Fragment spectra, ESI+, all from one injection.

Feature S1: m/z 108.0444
strong (>30%): 80.050 [C5H6N+] 108.044 [C6H6NO+ (precursor)]
medium (5-30%): 53.039 [C4H5+] 55.018 [C3H3O+] 68.013 [C3H2NO+] 81.034 [C5H5O+] 82.065 96.044
weak (<5%): 67.055 68.050 79.054 86.993 100.024 105.003
Result: The ion is C6H6NO+. (p = 0.99). tR 2.9 min.
Candidates, with the chance of each: 3-amino-4-hydroxycyclohexa-2,5-dien-1-one, NC1=CC(=O)C=CC1O as [M+H-H2O]+ 18% | Pyridine-3-carbaldehyde, O=Cc1cccnc1 as [M+H]+ 5% | not listed 77%

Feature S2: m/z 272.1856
strong (>30%): 236.165 [C14H22NO2+] 254.175 [C14H24NO3+]
medium (5-30%): 72.045 [C3H6NO+] 74.097 [C4H12N+] 79.055 [C6H7+] 90.977 95.086 [C7H11+] 97.065 [C6H9O+] 107.049 [C7H7O+] 107.086 [C8H11+] 109.101 [C8H13+] 111.044 [C6H7O2+] 121.101 [C9H13+] 135.117 [C10H15+] 163.112 [C11H15O+] 173.096 [C12H13O+] 181.122 [C11H17O2+] 191.107 [C12H15O2+] 209.117 [C12H17O3+] 227.128 [C12H19O4+] 255.179 272.186 [C14H26NO4+ (precursor)]
Result: C14H26NO4+; most likely C14H25NO4 as [M+H]+. No structure assigned. (p = 0.84). tR 3.0 min.

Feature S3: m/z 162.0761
strong (>30%): 116.071 [C5H10NO2+] 134.081 [C5H12NO3+] 144.066 [C6H10NO3+] 162.076 [C6H12NO4+ (precursor)]
medium (5-30%): 60.045 [C2H6NO+] 61.029 [C2H5O2+] 69.034 [C4H5O+] 70.065 [C4H8N+] 72.045 [C3H6NO+] 73.029 [C3H5O2+] 74.060 [C3H8NO+] 84.960 85.028 [C4H5O2+] 86.024 [C3H4NO2+] 88.076 [C4H10NO+] 89.060 [C4H9O2+] 96.044 [C5H6NO+] 97.028 [C5H5O2+] 98.060 [C5H8NO+] 99.044 [C5H7O2+] 117.055 [C5H9O3+] 126.055 [C6H8NO2+]
Result: The ion is C6H12NO4+. (p = 1.00). tR 3.0 min.

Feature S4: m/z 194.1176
strong (>30%): 135.044 [C8H7O2+] 194.118 [C11H16NO2+ (precursor)]
medium (5-30%): 58.066 [C3H8N+] 79.054 [C6H7+] 81.070 [C6H9+] 89.060 93.070 [C7H9+] 98.060 [C5H8NO+] 107.086 [C8H11+] 121.101 [C9H13+] 131.086 [C10H11+] 135.117 [C10H15+] 149.060 [C9H9O2+] 149.096 [C10H13O+] 152.071 [C8H10NO2+] 176.071
weak (<5%): 60.055 81.034 [C5H5O+] 91.054 [C7H7+] 95.075 138.066 153.066
Result: The ion is C11H16NO2+. (p = 0.97). tR 3.0 min.

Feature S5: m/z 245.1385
strong (>30%): 121.101 [C9H13+] 139.112 [C9H15O+] 163.112 [C11H15O+] 227.128 [C12H19O4+] 245.138 [C12H21O5+ (precursor)]
medium (5-30%): 67.055 [C5H7+] 69.070 [C5H9+] 79.054 [C6H7+] 81.070 [C6H9+] 83.086 [C6H11+] 93.070 [C7H9+] 95.086 [C7H11+] 107.085 [C8H11+] 111.044 [C6H7O2+] 111.117 [C8H15+] 119.086 [C9H11+] 122.105 124.087 135.117 [C10H15+] 145.101 [C11H13+] 181.122 [C11H17O2+] 185.117 [C10H17O3+]
Result: The ion is C12H21O5+. (p = 1.00). tR 3.0 min.

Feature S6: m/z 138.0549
strong (>30%): 67.055 [C5H7+] 82.065 [C5H8N+] 83.049 [C5H7O+] 95.049 [C6H7O+] 110.060 [C6H8NO+] 121.076 138.055 [C7H8NO2+ (precursor)]
medium (5-30%): 65.039 [C5H5+] 74.097 81.034 [C5H5O+] 81.070 92.050 [C6H6N+] 93.070 94.065 [C6H8N+] 95.086 98.097 109.076 111.092 111.968 113.964 120.044 [C7H6NO+] 122.060
Result: The ion is C7H8NO2+. (p = 0.99). tR 3.0 min.

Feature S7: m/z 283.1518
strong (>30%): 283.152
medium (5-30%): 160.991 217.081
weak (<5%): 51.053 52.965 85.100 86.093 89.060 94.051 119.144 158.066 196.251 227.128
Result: No confident match or formula. tR 3.0 min.

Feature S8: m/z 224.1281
strong (>30%): 93.070 [C7H9+] 165.055 [C9H9O3+] 224.128 [C12H18NO3+ (precursor)]
medium (5-30%): 58.066 [C3H8N+] 60.081 [C3H10N+] 79.054 [C6H7+] 81.034 [C5H5O+] 91.054 [C7H7+] 110.060 [C6H8NO+] 119.049 [C8H7O+] 121.065 [C8H9O+] 155.974 177.956 178.086 [C10H12NO2+] 200.973 206.081
weak (<5%): 137.964 152.048 156.983 164.071 [C9H10NO2+] 201.972 207.113
Result: The ion is C12H18NO3+. (p = 1.00). tR 3.0 min.

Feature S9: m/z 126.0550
strong (>30%): 108.044 [C6H6NO+] 126.055 [C6H8NO2+ (precursor)]
medium (5-30%): 80.050 [C5H6N+] 84.960
weak (<5%): 81.034 [C5H5O+] 102.970 107.060 109.028 [C6H5O2+] 109.048
Result: C6H8NO2+; most likely C6H7NO2 as [M+H]+. No structure assigned. Class: Phenols. (p = 0.96). tR 3.0 min.
Candidates for C6H7NO2 [M+H]+, with the chance of each: 4-aminobenzene-1,3-diol, Nc1ccc(O)cc1O 11% | 4-Aminocatechol, Nc1ccc(O)c(O)c1 11% | 3-aminobenzene-1,2-diol, Nc1cccc(O)c1O 7% | 2-aminobenzene-1,3-diol, Nc1c(O)cccc1O 5% | aminohydroquinone, Nc1cc(O)ccc1O 4% | not listed 62%

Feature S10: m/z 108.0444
strong (>30%): 80.050 [C5H6N+] 108.044 [C6H6NO+ (precursor)]
medium (5-30%): 53.039 [C4H5+] 55.018 [C3H3O+] 68.013 [C3H2NO+] 81.034 [C5H5O+] 82.065
weak (<5%): 67.055 68.050 79.054 81.053 86.993 96.044 100.024 105.003
Result: The ion is C6H6NO+. (p = 0.99). tR 3.1 min.
Candidates, with the chance of each: 3-amino-4-hydroxycyclohexa-2,5-dien-1-one, NC1=CC(=O)C=CC1O as [M+H-H2O]+ 9% | Pyridine-3-carbaldehyde, O=Cc1cccnc1 as [M+H]+ 5% | not listed 86%

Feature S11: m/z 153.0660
strong (>30%): 108.044 [C6H6NO+] 125.071 [C6H9N2O+] 126.055 [C6H8NO2+]
medium (5-30%): 58.066 59.073 80.050 [C5H6N+] 81.034 [C5H5O+] 107.060 [C6H7N2+] 130.017 136.076 153.066 [C7H9N2O2+ (precursor)]
weak (<5%): 83.049 102.022 108.081 109.029 [C6H5O2+] 109.048 129.020 135.055 [C7H7N2O+] 135.092
Result: C7H9N2O2+; most likely C7H8N2O2 as [M+H]+. No structure assigned. (p = 0.85). tR 3.1 min.

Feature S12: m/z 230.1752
strong (>30%): 74.097 [C4H12N+] 139.075 184.170 [C11H22NO+] 212.165 [C12H22NO2+]
medium (5-30%): 95.086 [C7H11+] 97.065 [C6H9O+] 100.076 [C5H10NO+] 111.080 [C7H11O+] 137.096 [C9H13O+] 213.168 214.144 [C11H20NO3+] 230.175 [C12H24NO3+ (precursor)]
weak (<5%): 75.100 98.081 121.101 [C9H13+] 140.079 213.112 215.128
Result: C12H24NO3+; most likely C12H23NO3 as [M+H]+. No structure assigned. Class: Fatty Acyls. (p = 0.91). tR 3.1 min.
Candidates for C12H23NO3 [M+H]+, with the chance of each: 8-(diethylamino)-8-oxooctanoic acid, CCN(CC)C(=O)CCCCCCC(=O)O 35% | not listed 65%

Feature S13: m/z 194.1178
strong (>30%): 135.044 [C8H7O2+] 194.118 [C11H16NO2+ (precursor)]
medium (5-30%): 58.066 [C3H8N+] 89.060 98.060 [C5H8NO+] 131.951 135.117 [C10H15+]
weak (<5%): 57.065 59.050 [C3H7O+] 73.029 [C3H5O2+] 86.864 94.892 102.093 104.014 117.936 118.845 119.086 [C9H11+] 121.076 126.055 [C6H8NO2+] 133.101 [C10H13+] 136.075 [C8H10NO+] 150.091 [C9H12NO+]
Result: C11H16NO2+; most likely C11H15NO2 as [M+H]+. No structure assigned. (p = 0.94). tR 3.2 min.
Candidates for C11H15NO2 [M+H]+, with the chance of each: 1,3-Benzodioxolylbutanamine, CCC(N)Cc1ccc2c(c1)OCO2 13% | CNC(C)Cc1cccc(C(=O)O)c1 (in silico) 3% | not listed 84%

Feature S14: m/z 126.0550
strong (>30%): 108.044 [C6H6NO+] 126.055 [C6H8NO2+ (precursor)]
medium (5-30%): 80.050 [C5H6N+] 84.960
weak (<5%): 81.034 [C5H5O+] 102.970 107.060 109.028 [C6H5O2+] 109.048
Result: C6H8NO2+; most likely C6H7NO2 as [M+H]+. No structure assigned. (p = 0.96). tR 3.2 min.
Candidates for C6H7NO2 [M+H]+, with the chance of each: 4-aminobenzene-1,3-diol, Nc1ccc(O)cc1O 11% | 4-Aminocatechol, Nc1ccc(O)c(O)c1 11% | 3-aminobenzene-1,2-diol, Nc1cccc(O)c1O 7% | 2-aminobenzene-1,3-diol, Nc1c(O)cccc1O 5% | aminohydroquinone, Nc1cc(O)ccc1O 4% | not listed 62%

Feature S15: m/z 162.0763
strong (>30%): 116.071 [C5H10NO2+] 134.081 [C5H12NO3+]
medium (5-30%): 60.045 [C2H6NO+] 61.029 [C2H5O2+] 69.034 [C4H5O+] 70.065 [C4H8N+] 72.045 [C3H6NO+] 73.029 [C3H5O2+] 74.060 [C3H8NO+] 85.029 [C4H5O2+] 88.076 [C4H10NO+] 96.044 [C5H6NO+] 98.060 [C5H8NO+] 99.044 [C5H7O2+] 117.055 [C5H9O3+] 117.074 126.055 [C6H8NO2+] 135.055 144.066 [C6H10NO3+] 145.076 162.076 [C6H12NO4+ (precursor)]
weak (<5%): 89.060 [C4H9O2+]
Result: The ion is C6H12NO4+. (p = 1.00). tR 3.3 min.

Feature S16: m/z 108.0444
strong (>30%): 80.050 [C5H6N+] 108.044 [C6H6NO+ (precursor)]
medium (5-30%): 53.039 [C4H5+] 55.018 [C3H3O+] 67.055 68.013 [C3H2NO+] 81.034 [C5H5O+] 82.065
weak (<5%): 68.050 81.053 96.044 100.025 105.003
Result: The ion is C6H6NO+. (p = 0.99). tR 3.3 min.
Candidates, with the chance of each: 3-amino-4-hydroxycyclohexa-2,5-dien-1-one, NC1=CC(=O)C=CC1O as [M+H-H2O]+ 9% | Pyridine-3-carbaldehyde, O=Cc1cccnc1 as [M+H]+ 5% | not listed 86%

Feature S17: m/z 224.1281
strong (>30%): 93.070 [C7H9+] 165.055 [C9H9O3+] 224.128 [C12H18NO3+ (precursor)]
medium (5-30%): 58.066 [C3H8N+] 60.081 [C3H10N+] 79.054 [C6H7+] 121.065 [C8H9O+] 155.975 200.973 205.098 206.082 207.113
weak (<5%): 73.029 [C3H5O2+] 81.034 [C5H5O+] 94.073 113.963 119.086 [C9H11+] 156.983 159.969 165.091 [C10H13O2+] 182.961 196.097 [C10H14NO3+]
Result: The ion is C12H18NO3+. (p = 1.00). tR 3.3 min.

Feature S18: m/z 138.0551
strong (>30%): 67.055 [C5H7+] 82.065 [C5H8N+] 83.049 [C5H7O+] 95.049 [C6H7O+] 109.076 110.060 [C6H8NO+] 121.076 138.055 [C7H8NO2+ (precursor)]
medium (5-30%): 65.039 [C5H5+] 74.097 81.070 93.070 94.065 [C6H8N+] 95.086 96.044 [C5H6NO+] 98.096 108.044 [C6H6NO+] 111.092 111.968 120.044 [C7H6NO+] 121.040 122.060
Result: The ion is C7H8NO2+. (p = 0.99). tR 3.3 min.

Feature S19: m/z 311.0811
strong (>30%): 156.011 [C6H6NO2S+] 156.077 [C6H10N3O2+] 311.081 [C12H15N4O4S+ (precursor)]
medium (5-30%): 92.049 [C6H6N+] 108.044 [C6H6NO+] 218.023 [C6H8N3O4S+] 245.103 [C12H13N4O2+]
weak (<5%): 68.050 154.061 [C6H8N3O2+] 155.069 157.015 157.080 246.107
Result: [M+H]+ of Sulfadimethoxine (C12H14N4O4S); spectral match. O=S(=O)(Nc1cc(OC)nc(OC)n1)c1ccc(N)cc1. Class: Benzenoids / Benzene and substituted derivatives. tR 3.3 min.

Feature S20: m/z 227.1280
strong (>30%): 95.086 [C7H11+] 135.117 [C10H15+] 145.101 [C11H13+] 163.112 [C11H15O+] 227.128 [C12H19O4+ (precursor)]
medium (5-30%): 67.055 [C5H7+] 69.070 [C5H9+] 79.054 [C6H7+] 81.070 [C6H9+] 83.086 [C6H11+] 90.977 93.070 [C7H9+] 99.044 107.049 [C7H7O+] 107.086 [C8H11+] 109.101 [C8H13+] 119.086 [C9H11+] 121.101 [C9H13+] 136.120 164.115 181.122 [C11H17O2+] 209.117 [C12H17O3+]
Result: Level 3: related to the [M+H]+ ion of Dodecanedioic acid, O=C(O)CCCCCCCCCCC(=O)O, with -H4 (-4.0313 Da). Formula C12H18O4, [M+H]+. Treat the relationship as a lead only. tR 3.3 min.

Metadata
Species: Homo sapiens
Mass spectrometer: Q Exactive
Sample: material: human milk
Repository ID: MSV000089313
